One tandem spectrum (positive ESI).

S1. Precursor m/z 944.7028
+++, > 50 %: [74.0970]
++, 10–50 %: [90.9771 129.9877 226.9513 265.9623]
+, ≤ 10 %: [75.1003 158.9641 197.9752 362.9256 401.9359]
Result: Unassigned. Elutes at 12.8 min.

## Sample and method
Source given for the study: environmental samples
Instrument: Q Exactive HF
Preparation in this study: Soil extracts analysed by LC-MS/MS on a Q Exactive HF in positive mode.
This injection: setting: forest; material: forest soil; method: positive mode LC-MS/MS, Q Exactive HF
Data set: Tuebingen Forest Soil Meta-Metabolome
Tags: Soil, Meta-Metabolome
MassIVE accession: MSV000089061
